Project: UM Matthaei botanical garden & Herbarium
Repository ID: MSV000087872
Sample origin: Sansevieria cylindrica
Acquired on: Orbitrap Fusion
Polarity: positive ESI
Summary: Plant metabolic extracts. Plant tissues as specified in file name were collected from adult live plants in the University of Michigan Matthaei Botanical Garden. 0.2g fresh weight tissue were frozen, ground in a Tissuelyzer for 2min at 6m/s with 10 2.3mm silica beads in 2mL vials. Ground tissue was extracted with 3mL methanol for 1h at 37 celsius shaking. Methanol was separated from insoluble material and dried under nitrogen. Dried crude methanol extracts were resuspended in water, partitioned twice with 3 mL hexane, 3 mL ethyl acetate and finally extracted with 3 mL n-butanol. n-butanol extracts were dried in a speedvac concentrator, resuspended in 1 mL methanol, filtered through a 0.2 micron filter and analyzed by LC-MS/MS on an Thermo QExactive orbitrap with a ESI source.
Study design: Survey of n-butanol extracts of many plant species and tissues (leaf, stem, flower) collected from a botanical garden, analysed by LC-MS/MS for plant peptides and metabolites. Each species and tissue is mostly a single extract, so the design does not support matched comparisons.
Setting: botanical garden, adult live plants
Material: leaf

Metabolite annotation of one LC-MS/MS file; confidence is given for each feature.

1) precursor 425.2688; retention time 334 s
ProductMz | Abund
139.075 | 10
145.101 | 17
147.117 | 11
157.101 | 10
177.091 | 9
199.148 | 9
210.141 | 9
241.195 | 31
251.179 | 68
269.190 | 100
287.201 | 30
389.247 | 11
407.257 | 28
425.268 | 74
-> Composition C27H37O4+; not identified further.
Assigned peaks: 425.268: C27H37O4+ (precursor); 407.257: C27H35O3+ (H2O lost); 389.247: C27H33O2+ (2 H2O lost); 287.201: C19H27O2+; 269.190: C19H25O+; 251.179: C19H23+; 241.195: C18H25+; 199.148: C15H19+; 177.091: C11H13O2+; 157.101: C12H13+; 147.117: C11H15+; 145.101: C11H13+; 139.075: C8H11O2+

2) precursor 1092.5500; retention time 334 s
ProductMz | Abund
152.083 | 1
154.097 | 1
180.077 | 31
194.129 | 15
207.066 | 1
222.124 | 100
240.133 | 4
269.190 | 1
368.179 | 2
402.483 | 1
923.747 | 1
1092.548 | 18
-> No annotation.

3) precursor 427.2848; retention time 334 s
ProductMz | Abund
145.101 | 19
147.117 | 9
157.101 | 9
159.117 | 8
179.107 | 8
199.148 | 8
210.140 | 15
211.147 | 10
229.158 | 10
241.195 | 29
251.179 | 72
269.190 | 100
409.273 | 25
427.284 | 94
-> Composition C27H39O4+; not identified further.
Assigned peaks: 427.284: C27H39O4+ (precursor); 409.273: C27H37O3+ (H2O lost); 269.190: C19H25O+; 251.179: C19H23+; 241.195: C18H25+; 229.158: C16H21O+; 211.147: C16H19+; 210.140: C16H18+•; 199.148: C15H19+; 179.107: C11H15O2+; 159.117: C12H15+; 157.101: C12H13+; 147.117: C11H15+; 145.101: C11H13+

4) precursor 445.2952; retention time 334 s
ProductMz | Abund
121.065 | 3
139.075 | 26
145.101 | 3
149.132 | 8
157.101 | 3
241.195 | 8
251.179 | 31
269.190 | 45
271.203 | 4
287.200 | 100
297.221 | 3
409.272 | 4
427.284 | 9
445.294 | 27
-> Composition C27H41O5+; not identified further. Likely class: Steroids and steroid derivatives.
Assigned peaks: 445.294: C27H41O5+ (precursor); 427.284: C27H39O4+ (H2O lost); 287.200: C19H27O2+; 269.190: C19H25O+; 251.179: C19H23+; 241.195: C18H25+; 149.132: C11H17+; 139.075: C8H11O2+

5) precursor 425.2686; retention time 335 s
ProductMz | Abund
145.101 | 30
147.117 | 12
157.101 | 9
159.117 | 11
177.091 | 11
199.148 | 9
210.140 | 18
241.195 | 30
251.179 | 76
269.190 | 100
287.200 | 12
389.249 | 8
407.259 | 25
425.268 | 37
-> Composition C27H37O4+; not identified further.
Assigned peaks: 425.268: C27H37O4+ (precursor); 407.259: C27H35O3+ (H2O lost); 389.249: C27H33O2+ (2 H2O lost); 287.200: C19H27O2+; 269.190: C19H25O+; 251.179: C19H23+; 241.195: C18H25+; 210.140: C16H18+•; 199.148: C15H19+; 177.091: C11H13O2+; 159.117: C12H15+; 157.101: C12H13+; 147.117: C11H15+; 145.101: C11H13+

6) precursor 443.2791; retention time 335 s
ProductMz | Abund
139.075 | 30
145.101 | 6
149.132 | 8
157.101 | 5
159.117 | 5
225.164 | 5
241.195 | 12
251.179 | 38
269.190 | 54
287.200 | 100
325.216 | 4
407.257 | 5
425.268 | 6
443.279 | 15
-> Composition C27H39O5+; not identified further.
Assigned peaks: 443.279: C27H39O5+ (precursor); 425.268: C27H37O4+ (H2O lost); 407.257: C27H35O3+ (2 H2O lost); 325.216: C22H29O2+; 287.200: C19H27O2+; 269.190: C19H25O+; 251.179: C19H23+; 241.195: C18H25+; 225.164: C17H21+; 159.117: C12H15+; 157.101: C12H13+; 149.132: C11H17+; 145.101: C11H13+; 139.075: C8H11O2+

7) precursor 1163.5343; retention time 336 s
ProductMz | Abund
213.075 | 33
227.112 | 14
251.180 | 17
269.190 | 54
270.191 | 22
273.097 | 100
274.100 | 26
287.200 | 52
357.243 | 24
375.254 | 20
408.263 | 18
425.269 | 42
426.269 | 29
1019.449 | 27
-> Not annotated.

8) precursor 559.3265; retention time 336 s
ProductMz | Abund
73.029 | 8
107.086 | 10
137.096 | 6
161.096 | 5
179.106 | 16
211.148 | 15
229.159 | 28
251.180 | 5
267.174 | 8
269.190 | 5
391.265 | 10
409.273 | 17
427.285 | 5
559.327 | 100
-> Composition C32H47O8+; not identified further. Likely class: Steroids and steroid derivatives.
Assigned peaks: 559.327: C32H47O8+ (precursor); 427.285: C27H39O4+; 409.273: C27H37O3+; 391.265: C27H35O2+; 269.190: C19H25O+; 267.174: C19H23O+; 251.180: C19H23+; 229.159: C16H21O+; 211.148: C16H19+; 179.106: C11H15O2+; 161.096: C11H13O+; 137.096: C9H13O+; 107.086: C8H11+; 73.029: C3H5O2+

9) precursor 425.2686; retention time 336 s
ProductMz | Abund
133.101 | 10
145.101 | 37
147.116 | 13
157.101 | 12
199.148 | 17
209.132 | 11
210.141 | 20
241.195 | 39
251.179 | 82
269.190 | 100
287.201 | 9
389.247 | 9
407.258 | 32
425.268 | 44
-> Composition C27H37O4+; not identified further.
Assigned peaks: 425.268: C27H37O4+ (precursor); 407.258: C27H35O3+ (H2O lost); 389.247: C27H33O2+ (2 H2O lost); 287.201: C19H27O2+; 269.190: C19H25O+; 251.179: C19H23+; 241.195: C18H25+; 210.141: C16H18+•; 209.132: C16H17+; 199.148: C15H19+; 157.101: C12H13+; 147.116: C11H15+; 145.101: C11H13+; 133.101: C10H13+

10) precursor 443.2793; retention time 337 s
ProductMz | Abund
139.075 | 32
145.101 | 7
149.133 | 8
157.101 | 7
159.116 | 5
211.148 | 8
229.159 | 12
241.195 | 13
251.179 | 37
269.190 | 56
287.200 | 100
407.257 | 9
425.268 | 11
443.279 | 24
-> Composition C27H39O5+; not identified further.
Assigned peaks: 443.279: C27H39O5+ (precursor); 425.268: C27H37O4+ (H2O lost); 407.257: C27H35O3+ (2 H2O lost); 287.200: C19H27O2+; 269.190: C19H25O+; 251.179: C19H23+; 241.195: C18H25+; 229.159: C16H21O+; 211.148: C16H19+; 159.116: C12H15+; 157.101: C12H13+; 149.133: C11H17+; 145.101: C11H13+; 139.075: C8H11O2+

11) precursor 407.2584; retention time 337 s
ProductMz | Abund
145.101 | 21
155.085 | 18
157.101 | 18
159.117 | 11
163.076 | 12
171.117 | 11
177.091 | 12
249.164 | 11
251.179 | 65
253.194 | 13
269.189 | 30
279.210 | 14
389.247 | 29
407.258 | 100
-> Composition C27H35O3+; not identified further.
Assigned peaks: 407.258: C27H35O3+ (precursor); 389.247: C27H33O2+ (H2O lost); 279.210: C21H27+; 269.189: C19H25O+; 253.194: C19H25+; 251.179: C19H23+; 249.164: C19H21+; 177.091: C11H13O2+; 171.117: C13H15+; 163.076: C10H11O2+; 159.117: C12H15+; 157.101: C12H13+; 155.085: C12H11+; 145.101: C11H13+

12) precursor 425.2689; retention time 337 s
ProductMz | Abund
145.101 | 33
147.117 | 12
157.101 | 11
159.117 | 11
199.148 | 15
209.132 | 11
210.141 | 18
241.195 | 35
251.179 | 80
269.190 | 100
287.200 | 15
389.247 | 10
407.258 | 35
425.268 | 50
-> Composition C27H37O4+; not identified further.
Assigned peaks: 425.268: C27H37O4+ (precursor); 407.258: C27H35O3+ (H2O lost); 389.247: C27H33O2+ (2 H2O lost); 287.200: C19H27O2+; 269.190: C19H25O+; 251.179: C19H23+; 241.195: C18H25+; 210.141: C16H18+•; 209.132: C16H17+; 199.148: C15H19+; 159.117: C12H15+; 157.101: C12H13+; 147.117: C11H15+; 145.101: C11H13+
